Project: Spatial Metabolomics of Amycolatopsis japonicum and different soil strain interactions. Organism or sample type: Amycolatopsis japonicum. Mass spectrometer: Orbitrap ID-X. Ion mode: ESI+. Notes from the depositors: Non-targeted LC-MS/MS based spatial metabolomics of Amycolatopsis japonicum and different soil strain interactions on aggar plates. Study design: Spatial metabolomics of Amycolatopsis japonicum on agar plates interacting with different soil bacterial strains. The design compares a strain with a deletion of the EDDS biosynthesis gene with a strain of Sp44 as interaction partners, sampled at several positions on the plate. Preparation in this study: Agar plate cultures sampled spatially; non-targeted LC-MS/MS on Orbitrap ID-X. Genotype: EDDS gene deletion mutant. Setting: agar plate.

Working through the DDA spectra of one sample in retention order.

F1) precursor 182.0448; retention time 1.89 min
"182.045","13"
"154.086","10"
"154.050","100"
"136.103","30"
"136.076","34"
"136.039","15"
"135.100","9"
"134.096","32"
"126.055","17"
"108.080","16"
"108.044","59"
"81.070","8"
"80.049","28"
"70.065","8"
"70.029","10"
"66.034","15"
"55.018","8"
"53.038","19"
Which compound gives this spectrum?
Ion C8H8NO4+, likely [M+H]+ of C8H7NO4; structure open. Class: Pyridines and derivatives. Estimated probability 0.93.
Peak formulas, by exact mass: 53.038 C4H5+; 55.018 C3H3O+; 66.034 C4H4N+; 70.029 C3H4NO+; 80.049 C5H6N+; 108.044 C6H6NO+ loss of C2H2O3; 126.055 C6H8NO2+ loss of C2O2; 136.039 C7H6NO2+ loss of CH2O2; 154.050 C7H8NO3+ loss of CO; 182.045 C8H8NO4+ precursor

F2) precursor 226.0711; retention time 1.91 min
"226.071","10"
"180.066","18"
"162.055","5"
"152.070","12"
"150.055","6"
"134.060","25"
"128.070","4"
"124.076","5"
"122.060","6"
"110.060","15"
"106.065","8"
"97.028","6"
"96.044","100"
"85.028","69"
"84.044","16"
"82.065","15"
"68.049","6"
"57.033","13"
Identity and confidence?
Ion formula C10H12NO5+; adduct and structure open. Estimated probability 0.99.
Peak formulas, by exact mass: 57.033 C3H5O+; 68.049 C4H6N+; 82.065 C5H8N+; 84.044 C4H6NO+; 85.028 C4H5O2+; 96.044 C5H6NO+; 97.028 C5H5O2+; 106.065 C7H8N+; 110.060 C6H8NO+; 122.060 C7H8NO+; 124.076 C7H10NO+; 128.070 C6H10NO2+ loss of C4H2O3; 134.060 C8H8NO+ loss of C2H4O4; 150.055 C8H8NO2+ loss of C2H4O3; 152.070 C8H10NO2+ loss of C2H2O3; 162.055 C9H8NO2+ loss of CH2O2 + H2O; 180.066 C9H10NO3+ loss of CH2O2; 226.071 C10H12NO5+ precursor

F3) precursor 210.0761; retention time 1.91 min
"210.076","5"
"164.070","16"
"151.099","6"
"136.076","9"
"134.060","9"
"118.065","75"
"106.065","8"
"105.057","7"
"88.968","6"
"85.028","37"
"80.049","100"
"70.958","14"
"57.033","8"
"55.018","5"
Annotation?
Ion formula C10H12NO4+; adduct and structure open. Estimated probability 1.00.
Peak formulas, by exact mass: 55.018 C3H3O+; 57.033 C3H5O+; 80.049 C5H6N+; 85.028 C4H5O2+; 106.065 C7H8N+; 118.065 C8H8N+ loss of C2H4O4; 134.060 C8H8NO+ loss of C2H4O3; 136.076 C8H10NO+ loss of C2H2O3; 164.070 C9H10NO2+ loss of CH2O2; 210.076 C10H12NO4+ precursor

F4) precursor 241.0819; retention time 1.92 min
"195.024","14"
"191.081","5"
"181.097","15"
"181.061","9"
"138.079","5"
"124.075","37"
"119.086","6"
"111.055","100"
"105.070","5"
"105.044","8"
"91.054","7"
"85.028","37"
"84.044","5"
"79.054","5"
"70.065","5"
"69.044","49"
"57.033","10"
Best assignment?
Ion formula C10H13N2O5+; adduct and structure open. Estimated probability 0.99.
Peak formulas, by exact mass: 57.033 C3H5O+; 69.044 C3H5N2+; 70.065 C4H8N+; 79.054 C6H7+; 84.044 C4H6NO+; 85.028 C4H5O2+; 91.054 C7H7+; 105.044 C6H5N2+; 105.070 C8H9+; 111.055 C5H7N2O+; 119.086 C9H11+; 124.075 C7H10NO+; 181.061 C8H9N2O3+ loss of C2H4O2

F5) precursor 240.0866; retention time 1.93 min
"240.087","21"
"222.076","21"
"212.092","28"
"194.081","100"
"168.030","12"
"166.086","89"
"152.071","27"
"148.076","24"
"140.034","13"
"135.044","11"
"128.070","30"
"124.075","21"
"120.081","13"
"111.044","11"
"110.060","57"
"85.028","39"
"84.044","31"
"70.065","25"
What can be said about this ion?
Ion formula C11H14NO5+; adduct and structure open. Estimated probability 0.99.
Peak formulas, by exact mass: 70.065 C4H8N+; 84.044 C4H6NO+; 85.028 C4H5O2+; 110.060 C6H8NO+; 111.044 C6H7O2+; 120.081 C8H10N+; 124.075 C7H10NO+; 128.070 C6H10NO2+; 135.044 C8H7O2+; 140.034 C6H6NO3+; 148.076 C9H10NO+ loss of C2H4O4; 152.071 C8H10NO2+ loss of C3H4O3; 166.086 C9H12NO2+ loss of C2H2O3; 168.030 C7H6NO4+ loss of C4H8O; 194.081 C10H12NO3+ loss of CH2O2; 212.092 C10H14NO4+ loss of CO; 222.076 C11H12NO4+ loss of H2O; 240.087 C11H14NO5+ precursor

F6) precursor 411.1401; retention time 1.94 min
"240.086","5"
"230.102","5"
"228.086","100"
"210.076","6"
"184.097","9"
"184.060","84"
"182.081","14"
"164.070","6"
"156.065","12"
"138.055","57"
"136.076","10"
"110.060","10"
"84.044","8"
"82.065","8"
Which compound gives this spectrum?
Formula C18H22N2O9 ([M+H]+), rings plus double bonds: 9. No structure assigned.
Peak formulas, by exact mass: 82.065 C5H8N+; 84.044 C4H6NO+; 110.060 C6H8NO+; 136.076 C8H10NO+; 138.055 C7H8NO2+; 156.065 C7H10NO3+; 164.070 C9H10NO2+; 182.081 C9H12NO3+; 184.060 C8H10NO4+; 184.097 C9H14NO3+; 210.076 C10H12NO4+; 228.086 C10H14NO5+; 230.102 C10H16NO5+; 240.086 C11H14NO5+

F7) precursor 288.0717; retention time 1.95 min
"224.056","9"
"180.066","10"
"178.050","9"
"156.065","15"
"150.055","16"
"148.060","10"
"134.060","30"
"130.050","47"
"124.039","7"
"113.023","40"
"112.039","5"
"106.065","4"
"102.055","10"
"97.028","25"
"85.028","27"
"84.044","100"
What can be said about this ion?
Tentative composition C11H14NO8+. Class: Carboxylic acids and derivatives. Estimated probability 0.81.
Peak formulas, by exact mass: 84.044 C4H6NO+; 85.028 C4H5O2+; 97.028 C5H5O2+; 102.055 C4H8NO2+; 106.065 C7H8N+; 112.039 C5H6NO2+; 113.023 C5H5O3+; 124.039 C6H6NO2+; 130.050 C5H8NO3+; 134.060 C8H8NO+; 148.060 C5H10NO4+; 150.055 C8H8NO2+; 156.065 C7H10NO3+; 178.050 C9H8NO3+; 180.066 C9H10NO3+; 224.056 C10H10NO5+ loss of CH2O2 + H2O

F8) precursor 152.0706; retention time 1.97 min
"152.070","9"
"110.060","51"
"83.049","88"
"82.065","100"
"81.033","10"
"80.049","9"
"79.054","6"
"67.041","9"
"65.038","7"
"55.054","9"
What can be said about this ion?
Ion formula C8H10NO2+; adduct and structure open. Estimated probability 1.00.
Peak formulas, by exact mass: 55.054 C4H7+ loss of C4H3NO2; 65.038 C5H5+ loss of C3H5NO2; 79.054 C6H7+ loss of C2H3NO2; 80.049 C5H6N+ loss of C3H4O2; 81.033 C5H5O+ loss of C3H5NO; 82.065 C5H8N+ loss of C3H2O2; 83.049 C5H7O+ loss of C3H3NO; 110.060 C6H8NO+ loss of C2H2O; 152.070 C8H10NO2+ precursor

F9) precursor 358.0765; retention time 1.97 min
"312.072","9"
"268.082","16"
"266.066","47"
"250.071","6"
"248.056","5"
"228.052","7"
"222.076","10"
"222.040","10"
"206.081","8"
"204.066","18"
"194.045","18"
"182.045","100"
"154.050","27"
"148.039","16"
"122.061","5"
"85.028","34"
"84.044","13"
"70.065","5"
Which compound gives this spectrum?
Ion formula C14H16NO10+; adduct and structure open. Estimated probability 0.97.
Peak formulas, by exact mass: 70.065 C4H8N+; 84.044 C4H6NO+; 85.028 C4H5O2+; 122.061 C7H8NO+; 148.039 C8H6NO2+; 154.050 C7H8NO3+; 182.045 C8H8NO4+; 194.045 C9H8NO4+; 204.066 C11H10NO3+; 206.081 C11H12NO3+; 222.040 C10H8NO5+; 222.076 C11H12NO4+; 250.071 C12H12NO5+; 266.066 C12H12NO6+ loss of C2H4O4; 268.082 C12H14NO6+ loss of C2H2O4; 312.072 C13H14NO8+ loss of CH2O2

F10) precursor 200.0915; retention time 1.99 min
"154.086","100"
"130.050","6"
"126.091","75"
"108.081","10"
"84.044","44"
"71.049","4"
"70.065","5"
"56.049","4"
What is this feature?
Ion formula C9H14NO4+; adduct and structure open. Class: Carboxylic acids and derivatives. Estimated probability 0.99.
Peak formulas, by exact mass: 56.049 C3H6N+; 70.065 C4H8N+; 71.049 C4H7O+; 84.044 C4H6NO+; 108.081 C7H10N+ loss of C2H4O4; 126.091 C7H12NO+ loss of C2H2O3; 130.050 C5H8NO3+ loss of C4H6O; 154.086 C8H12NO2+ loss of CH2O2

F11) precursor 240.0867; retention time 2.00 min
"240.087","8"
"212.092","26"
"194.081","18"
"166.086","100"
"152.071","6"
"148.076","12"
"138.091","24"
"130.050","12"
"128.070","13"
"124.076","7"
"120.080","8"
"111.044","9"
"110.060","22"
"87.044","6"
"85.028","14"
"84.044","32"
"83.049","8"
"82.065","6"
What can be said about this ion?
Ion formula C11H14NO5+; adduct and structure open. Estimated probability 0.99.
Peak formulas, by exact mass: 82.065 C5H8N+; 83.049 C5H7O+; 84.044 C4H6NO+; 85.028 C4H5O2+; 87.044 C4H7O2+; 110.060 C6H8NO+; 111.044 C6H7O2+; 120.080 C8H10N+; 124.076 C7H10NO+; 128.070 C6H10NO2+; 130.050 C5H8NO3+; 138.091 C8H12NO+; 148.076 C9H10NO+ loss of C2H4O4; 152.071 C8H10NO2+ loss of C3H4O3; 166.086 C9H12NO2+ loss of C2H2O3; 194.081 C10H12NO3+ loss of CH2O2; 212.092 C10H14NO4+ loss of CO; 240.087 C11H14NO5+ precursor

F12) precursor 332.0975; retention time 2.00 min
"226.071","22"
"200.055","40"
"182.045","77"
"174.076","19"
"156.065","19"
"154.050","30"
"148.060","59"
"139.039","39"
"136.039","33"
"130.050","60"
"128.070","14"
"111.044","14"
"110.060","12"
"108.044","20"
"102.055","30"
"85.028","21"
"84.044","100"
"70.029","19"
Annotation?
Ion formula C13H18NO9+; adduct and structure open. Class: Carboxylic acids and derivatives. Estimated probability 0.99.
Peak formulas, by exact mass: 70.029 C3H4NO+; 84.044 C4H6NO+; 85.028 C4H5O2+; 102.055 C4H8NO2+; 108.044 C6H6NO+; 110.060 C6H8NO+; 111.044 C6H7O2+; 128.070 C6H10NO2+; 130.050 C5H8NO3+; 136.039 C7H6NO2+; 139.039 C7H7O3+; 148.060 C5H10NO4+; 154.050 C7H8NO3+; 156.065 C7H10NO3+; 174.076 C7H12NO4+; 182.045 C8H8NO4+; 200.055 C8H10NO5+; 226.071 C10H12NO5+

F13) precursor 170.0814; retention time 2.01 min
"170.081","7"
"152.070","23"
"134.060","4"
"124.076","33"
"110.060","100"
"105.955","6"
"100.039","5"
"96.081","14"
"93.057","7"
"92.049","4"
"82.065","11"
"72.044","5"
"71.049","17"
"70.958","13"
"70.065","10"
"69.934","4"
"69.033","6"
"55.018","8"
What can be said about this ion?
Ion formula C8H12NO3+; adduct and structure open. Estimated probability 1.00.
Peak formulas, by exact mass: 55.018 C3H3O+; 69.033 C4H5O+; 70.065 C4H8N+; 71.049 C4H7O+ loss of C4H5NO2; 72.044 C3H6NO+ loss of C5H6O2; 82.065 C5H8N+ loss of C3H4O3; 92.049 C6H6N+ loss of C2H6O3; 96.081 C6H10N+ loss of C2H2O3; 100.039 C4H6NO2+ loss of C4H6O; 110.060 C6H8NO+ loss of C2H4O2; 124.076 C7H10NO+ loss of CH2O2; 134.060 C8H8NO+ loss of 2 H2O; 152.070 C8H10NO2+ loss of H2O; 170.081 C8H12NO3+ precursor

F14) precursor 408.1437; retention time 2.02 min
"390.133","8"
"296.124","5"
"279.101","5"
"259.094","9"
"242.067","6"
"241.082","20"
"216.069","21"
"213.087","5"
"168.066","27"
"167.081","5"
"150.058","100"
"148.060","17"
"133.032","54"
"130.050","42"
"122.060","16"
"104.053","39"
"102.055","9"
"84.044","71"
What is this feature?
Ion C15H26N3O8S+, likely [M+H]+ of C15H25N3O8S; structure open. Class: Carboxylic acids and derivatives. Estimated probability 1.00.
Candidates for C15H25N3O8S [M+H]+, with the chance of each: 0.23 gamma-Glutamyl-gamma-glutamyl-methionine, CSCCC(NC(=O)CCC(NC(=O)CCC(N)C(=O)O)C(=O)O)C(=O)O; 0.03 CSCCC(NC(=O)CCC(N)C(=O)NC(CCC(=O)O)C(=O)O)C(=O)O (in silico); 0.74 other
Peak formulas, by exact mass: 84.044 C4H6NO+; 102.055 C4H8NO2+; 104.053 C4H10NS+; 122.060 C7H8NO+; 130.050 C5H8NO3+; 133.032 C5H9O2S+; 148.060 C5H10NO4+; 150.058 C5H12NO2S+; 167.081 C8H11N2O2+; 168.066 C8H10NO3+; 213.087 C9H13N2O4+; 216.069 C9H14NO3S+; 241.082 C10H13N2O5+; 279.101 C10H19N2O5S+; 296.124 C13H18N3O5+; 390.133 C15H24N3O7S+ loss of H2O

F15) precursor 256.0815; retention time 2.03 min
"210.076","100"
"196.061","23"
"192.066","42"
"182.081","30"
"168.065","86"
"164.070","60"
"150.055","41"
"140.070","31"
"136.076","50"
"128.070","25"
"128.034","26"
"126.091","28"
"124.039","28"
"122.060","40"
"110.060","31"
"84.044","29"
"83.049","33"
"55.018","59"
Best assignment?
Ion formula C11H14NO6+; adduct and structure open. Class: Carboxylic acids and derivatives. Estimated probability 1.00.
Peak formulas, by exact mass: 55.018 C3H3O+; 83.049 C5H7O+; 84.044 C4H6NO+; 110.060 C6H8NO+; 122.060 C7H8NO+; 124.039 C6H6NO2+; 126.091 C7H12NO+; 128.034 C5H6NO3+; 128.070 C6H10NO2+; 136.076 C8H10NO+; 140.070 C7H10NO2+; 150.055 C8H8NO2+; 164.070 C9H10NO2+ loss of C2H4O4; 168.065 C8H10NO3+ loss of C3H4O3; 182.081 C9H12NO3+ loss of C2H2O3; 192.066 C10H10NO3+ loss of CH2O2 + H2O; 196.061 C9H10NO4+ loss of C2H4O2; 210.076 C10H12NO4+ loss of CH2O2

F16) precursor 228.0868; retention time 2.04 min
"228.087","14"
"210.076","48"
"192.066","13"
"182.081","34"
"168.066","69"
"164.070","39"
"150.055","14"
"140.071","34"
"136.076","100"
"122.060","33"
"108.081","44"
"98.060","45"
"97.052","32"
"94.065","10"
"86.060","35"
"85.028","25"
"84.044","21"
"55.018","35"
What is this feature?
Ion formula C10H14NO5+; adduct and structure open. Estimated probability 1.00.
Peak formulas, by exact mass: 55.018 C3H3O+; 84.044 C4H6NO+; 85.028 C4H5O2+; 86.060 C4H8NO+; 94.065 C6H8N+; 98.060 C5H8NO+; 108.081 C7H10N+; 122.060 C7H8NO+; 136.076 C8H10NO+ loss of C2H4O4; 140.071 C7H10NO2+ loss of C3H4O3; 150.055 C8H8NO2+ loss of C2H6O3; 164.070 C9H10NO2+ loss of CH2O2 + H2O; 168.066 C8H10NO3+ loss of C2H4O2; 182.081 C9H12NO3+ loss of CH2O2; 192.066 C10H10NO3+ loss of 2 H2O; 210.076 C10H12NO4+ loss of H2O; 228.087 C10H14NO5+ precursor

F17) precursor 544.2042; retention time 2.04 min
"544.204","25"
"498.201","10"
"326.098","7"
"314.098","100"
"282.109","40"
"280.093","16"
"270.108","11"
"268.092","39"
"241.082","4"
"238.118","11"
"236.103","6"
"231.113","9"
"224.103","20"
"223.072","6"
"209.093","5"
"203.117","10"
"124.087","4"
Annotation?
Unknown.

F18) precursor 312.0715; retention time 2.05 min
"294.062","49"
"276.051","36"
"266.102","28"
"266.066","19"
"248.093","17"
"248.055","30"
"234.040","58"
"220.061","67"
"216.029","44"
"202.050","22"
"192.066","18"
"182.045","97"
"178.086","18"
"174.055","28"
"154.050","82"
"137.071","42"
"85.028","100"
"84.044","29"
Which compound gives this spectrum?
Ion C13H14NO8+, likely [M+H]+ of C13H13NO8; structure open. Estimated probability 0.84.
Candidates, with the chance of each: 0.19 O=C(O)CCC(Nc1cc(C(=O)O)cc(C(=O)O)c1)C(=O)O as [M+H]+ (in silico); 0.06 O=C(O)c1cc(NC(=O)C2OC(O)C(O)C(O)C2O)ccc1O as [M+H-H2O]+; 0.75 other
Peak formulas, by exact mass: 84.044 C4H6NO+; 85.028 C4H5O2+; 154.050 C7H8NO3+; 174.055 C10H8NO2+; 178.086 C10H12NO2+; 182.045 C8H8NO4+; 192.066 C10H10NO3+; 202.050 C11H8NO3+; 216.029 C11H6NO4+ loss of C2H8O4; 220.061 C11H10NO4+ loss of C2H4O4; 234.040 C11H8NO5+ loss of C2H6O3; 248.055 C12H10NO5+ loss of CH2O2 + H2O; 266.066 C12H12NO6+ loss of CH2O2; 276.051 C13H10NO6+ loss of 2 H2O

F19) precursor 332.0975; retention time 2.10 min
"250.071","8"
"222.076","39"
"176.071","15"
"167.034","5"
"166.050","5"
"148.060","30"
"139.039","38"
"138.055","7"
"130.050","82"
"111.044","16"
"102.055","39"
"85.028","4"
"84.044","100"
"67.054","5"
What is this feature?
Ion formula C13H18NO9+; adduct and structure open. Class: Carboxylic acids and derivatives. Estimated probability 1.00.
Peak formulas, by exact mass: 67.054 C5H7+; 84.044 C4H6NO+; 85.028 C4H5O2+; 102.055 C4H8NO2+; 111.044 C6H7O2+; 130.050 C5H8NO3+; 138.055 C7H8NO2+; 139.039 C7H7O3+; 148.060 C5H10NO4+; 166.050 C8H8NO3+; 167.034 C8H7O4+; 176.071 C10H10NO2+; 222.076 C11H12NO4+; 250.071 C12H12NO5+ loss of CH6O4

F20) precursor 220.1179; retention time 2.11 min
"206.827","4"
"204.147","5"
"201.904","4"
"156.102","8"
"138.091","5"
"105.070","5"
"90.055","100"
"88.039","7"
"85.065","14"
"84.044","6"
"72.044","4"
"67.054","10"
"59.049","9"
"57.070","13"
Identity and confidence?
Ion C9H18NO5+, likely [M+H]+ of C9H17NO5; structure open. Class: Carboxylic acids and derivatives. Estimated probability 1.00.
Candidates for C9H17NO5 [M+H]+, with the chance of each: 0.30 pantothenic acid, CC(C)(CO)C(O)C(=O)NCCC(=O)O; 0.17 2-[(2,4-dihydroxy-3,3-dimethylbutanoyl)amino]propanoic acid, CC(NC(=O)C(O)C(C)(C)CO)C(=O)O; 0.53 other
Peak formulas, by exact mass: 57.070 C4H9+; 59.049 C3H7O+; 67.054 C5H7+; 72.044 C3H6NO+; 84.044 C4H6NO+; 85.065 C5H9O+; 88.039 C3H6NO2+; 90.055 C3H8NO2+; 105.070 C8H9+; 138.091 C8H12NO+ loss of CH6O4; 156.102 C8H14NO2+ loss of CH2O2 + H2O

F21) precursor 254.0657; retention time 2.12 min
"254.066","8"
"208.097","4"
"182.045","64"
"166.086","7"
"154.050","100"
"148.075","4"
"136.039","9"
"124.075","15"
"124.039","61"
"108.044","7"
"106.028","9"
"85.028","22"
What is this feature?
Ion formula C11H12NO6+; adduct and structure open. Estimated probability 0.95.
Peak formulas, by exact mass: 85.028 C4H5O2+; 106.028 C6H4NO+; 108.044 C6H6NO+; 124.039 C6H6NO2+; 124.075 C7H10NO+; 136.039 C7H6NO2+; 148.075 C9H10NO+; 154.050 C7H8NO3+; 166.086 C9H12NO2+ loss of C2O4; 182.045 C8H8NO4+ loss of C3H4O2; 254.066 C11H12NO6+ precursor

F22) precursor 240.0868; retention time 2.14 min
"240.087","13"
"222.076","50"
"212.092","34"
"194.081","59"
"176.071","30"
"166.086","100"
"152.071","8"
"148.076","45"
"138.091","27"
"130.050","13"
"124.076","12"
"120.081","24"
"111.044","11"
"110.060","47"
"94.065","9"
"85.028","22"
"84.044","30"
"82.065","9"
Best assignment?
Ion formula C11H14NO5+; adduct and structure open. May be an in-source fragment. Estimated probability 0.99.
Peak formulas, by exact mass: 82.065 C5H8N+; 84.044 C4H6NO+; 85.028 C4H5O2+; 94.065 C6H8N+; 110.060 C6H8NO+; 111.044 C6H7O2+; 120.081 C8H10N+; 124.076 C7H10NO+; 130.050 C5H8NO3+; 138.091 C8H12NO+; 148.076 C9H10NO+ loss of C2H4O4; 152.071 C8H10NO2+ loss of C3H4O3; 166.086 C9H12NO2+ loss of C2H2O3; 176.071 C10H10NO2+ loss of CH2O2 + H2O; 194.081 C10H12NO3+ loss of CH2O2; 212.092 C10H14NO4+ loss of CO; 222.076 C11H12NO4+ loss of H2O; 240.087 C11H14NO5+ precursor

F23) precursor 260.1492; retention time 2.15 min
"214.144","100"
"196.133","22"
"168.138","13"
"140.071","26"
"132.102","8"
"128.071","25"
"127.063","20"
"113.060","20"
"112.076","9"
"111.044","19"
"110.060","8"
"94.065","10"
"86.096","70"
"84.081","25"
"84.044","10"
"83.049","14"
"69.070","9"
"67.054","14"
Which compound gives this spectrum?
Ion C12H22NO5+, likely [M+H]+ of C12H21NO5; structure open. Class: Carboxylic acids and derivatives. Estimated probability 0.97.
Candidates for C12H21NO5 [M+H]+, with the chance of each: 0.10 CC(=O)C(CCC(=O)O)NC(CC(C)C)C(=O)O (in silico); 0.90 other
Peak formulas, by exact mass: 67.054 C5H7+; 69.070 C5H9+; 83.049 C5H7O+; 84.044 C4H6NO+; 84.081 C5H10N+; 86.096 C5H12N+; 94.065 C6H8N+; 110.060 C6H8NO+; 111.044 C6H7O2+; 112.076 C6H10NO+; 113.060 C6H9O2+; 128.071 C6H10NO2+; 132.102 C6H14NO2+; 140.071 C7H10NO2+; 168.138 C10H18NO+ loss of C2H4O4; 196.133 C11H18NO2+ loss of CH2O2 + H2O; 214.144 C11H20NO3+ loss of CH2O2

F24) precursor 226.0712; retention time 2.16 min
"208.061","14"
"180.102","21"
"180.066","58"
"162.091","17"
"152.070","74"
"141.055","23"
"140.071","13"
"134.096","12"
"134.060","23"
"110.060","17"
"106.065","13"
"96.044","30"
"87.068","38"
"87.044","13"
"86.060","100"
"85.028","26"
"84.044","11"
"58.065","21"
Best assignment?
Ion C10H12NO5+, likely [M+H]+ of C10H11NO5; structure open. Estimated probability 0.84.
Peak formulas, by exact mass: 58.065 C3H8N+; 84.044 C4H6NO+; 85.028 C4H5O2+; 86.060 C4H8NO+; 87.044 C4H7O2+; 96.044 C5H6NO+; 106.065 C7H8N+; 110.060 C6H8NO+; 134.060 C8H8NO+ loss of C2H4O4; 140.071 C7H10NO2+ loss of C3H2O3; 141.055 C7H9O3+ loss of C3H3NO2; 152.070 C8H10NO2+ loss of C2H2O3; 180.066 C9H10NO3+ loss of CH2O2; 208.061 C10H10NO4+ loss of H2O

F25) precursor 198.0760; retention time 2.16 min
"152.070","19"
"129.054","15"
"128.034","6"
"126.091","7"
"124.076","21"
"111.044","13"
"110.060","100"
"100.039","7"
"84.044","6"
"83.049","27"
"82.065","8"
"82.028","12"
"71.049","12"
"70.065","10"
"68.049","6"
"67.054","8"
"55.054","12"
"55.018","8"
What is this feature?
Ion formula C9H12NO4+; adduct and structure open. Estimated probability 1.00.
Peak formulas, by exact mass: 55.018 C3H3O+; 55.054 C4H7+; 67.054 C5H7+; 68.049 C4H6N+; 70.065 C4H8N+; 71.049 C4H7O+; 82.028 C4H4NO+; 82.065 C5H8N+; 83.049 C5H7O+; 84.044 C4H6NO+; 100.039 C4H6NO2+ loss of C5H6O2; 110.060 C6H8NO+ loss of C3H4O3; 111.044 C6H7O2+ loss of C3H5NO2; 124.076 C7H10NO+ loss of C2H2O3; 126.091 C7H12NO+ loss of C2O3; 128.034 C5H6NO3+ loss of C4H6O; 129.054 C6H9O3+ loss of C3H3NO; 152.070 C8H10NO2+ loss of CH2O2

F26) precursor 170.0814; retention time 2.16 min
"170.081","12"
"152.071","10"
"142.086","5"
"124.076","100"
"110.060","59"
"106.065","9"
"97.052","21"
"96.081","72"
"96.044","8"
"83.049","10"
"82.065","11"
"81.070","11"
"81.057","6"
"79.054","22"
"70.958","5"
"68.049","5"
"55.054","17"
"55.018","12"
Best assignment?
Ion formula C8H12NO3+; adduct and structure open. Estimated probability 0.99.
Peak formulas, by exact mass: 55.018 C3H3O+; 55.054 C4H7+; 68.049 C4H6N+; 79.054 C6H7+ loss of C2H5NO3; 81.070 C6H9+ loss of C2H3NO3; 82.065 C5H8N+ loss of C3H4O3; 83.049 C5H7O+ loss of C3H5NO2; 96.044 C5H6NO+ loss of C3H6O2; 96.081 C6H10N+ loss of C2H2O3; 106.065 C7H8N+ loss of CH2O2 + H2O; 110.060 C6H8NO+ loss of C2H4O2; 124.076 C7H10NO+ loss of CH2O2; 142.086 C7H12NO2+ loss of CO; 152.071 C8H10NO2+ loss of H2O; 170.081 C8H12NO3+ precursor

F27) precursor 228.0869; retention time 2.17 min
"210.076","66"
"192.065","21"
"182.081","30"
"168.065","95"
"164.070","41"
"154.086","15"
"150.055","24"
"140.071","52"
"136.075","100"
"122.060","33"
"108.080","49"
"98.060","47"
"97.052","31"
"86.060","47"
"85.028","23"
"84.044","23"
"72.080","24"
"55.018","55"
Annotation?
Ion formula C10H14NO5+; adduct and structure open. Estimated probability 1.00.
Peak formulas, by exact mass: 55.018 C3H3O+; 72.080 C4H10N+; 84.044 C4H6NO+; 85.028 C4H5O2+; 86.060 C4H8NO+; 98.060 C5H8NO+; 108.080 C7H10N+; 122.060 C7H8NO+; 136.075 C8H10NO+ loss of C2H4O4; 140.071 C7H10NO2+ loss of C3H4O3; 150.055 C8H8NO2+ loss of C2H6O3; 154.086 C8H12NO2+ loss of C2H2O3; 164.070 C9H10NO2+ loss of CH2O2 + H2O; 168.065 C8H10NO3+ loss of C2H4O2; 182.081 C9H12NO3+ loss of CH2O2; 192.065 C10H10NO3+ loss of 2 H2O; 210.076 C10H12NO4+ loss of H2O

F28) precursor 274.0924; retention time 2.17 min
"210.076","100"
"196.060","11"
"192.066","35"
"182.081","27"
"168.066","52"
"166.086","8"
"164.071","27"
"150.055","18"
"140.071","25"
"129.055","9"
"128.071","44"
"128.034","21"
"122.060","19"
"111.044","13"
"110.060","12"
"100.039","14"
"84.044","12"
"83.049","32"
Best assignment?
Ion C11H16NO7+, likely [M+H]+ of C11H15NO7; structure open. Estimated probability 0.76.
Peak formulas, by exact mass: 83.049 C5H7O+; 84.044 C4H6NO+; 100.039 C4H6NO2+; 110.060 C6H8NO+; 111.044 C6H7O2+; 122.060 C7H8NO+; 128.034 C5H6NO3+; 128.071 C6H10NO2+; 129.055 C6H9O3+; 140.071 C7H10NO2+; 150.055 C8H8NO2+; 164.071 C9H10NO2+; 166.086 C9H12NO2+; 168.066 C8H10NO3+; 182.081 C9H12NO3+ loss of C2H4O4; 192.066 C10H10NO3+ loss of CH6O4; 196.060 C9H10NO4+ loss of C2H6O3; 210.076 C10H12NO4+ loss of CH2O2 + H2O

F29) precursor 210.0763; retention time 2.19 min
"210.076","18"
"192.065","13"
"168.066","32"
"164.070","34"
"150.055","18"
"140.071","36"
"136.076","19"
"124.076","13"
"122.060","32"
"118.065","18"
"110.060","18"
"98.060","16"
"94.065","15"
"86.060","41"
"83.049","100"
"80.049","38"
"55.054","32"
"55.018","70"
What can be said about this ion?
Ion formula C10H12NO4+; adduct and structure open. Estimated probability 1.00.
Peak formulas, by exact mass: 55.018 C3H3O+; 55.054 C4H7+; 80.049 C5H6N+; 83.049 C5H7O+; 86.060 C4H8NO+; 94.065 C6H8N+; 98.060 C5H8NO+; 110.060 C6H8NO+; 118.065 C8H8N+ loss of C2H4O4; 122.060 C7H8NO+ loss of C3H4O3; 124.076 C7H10NO+ loss of C3H2O3; 136.076 C8H10NO+ loss of C2H2O3; 140.071 C7H10NO2+ loss of C3H2O2; 150.055 C8H8NO2+ loss of C2H4O2; 164.070 C9H10NO2+ loss of CH2O2; 168.066 C8H10NO3+ loss of C2H2O; 192.065 C10H10NO3+ loss of H2O; 210.076 C10H12NO4+ precursor
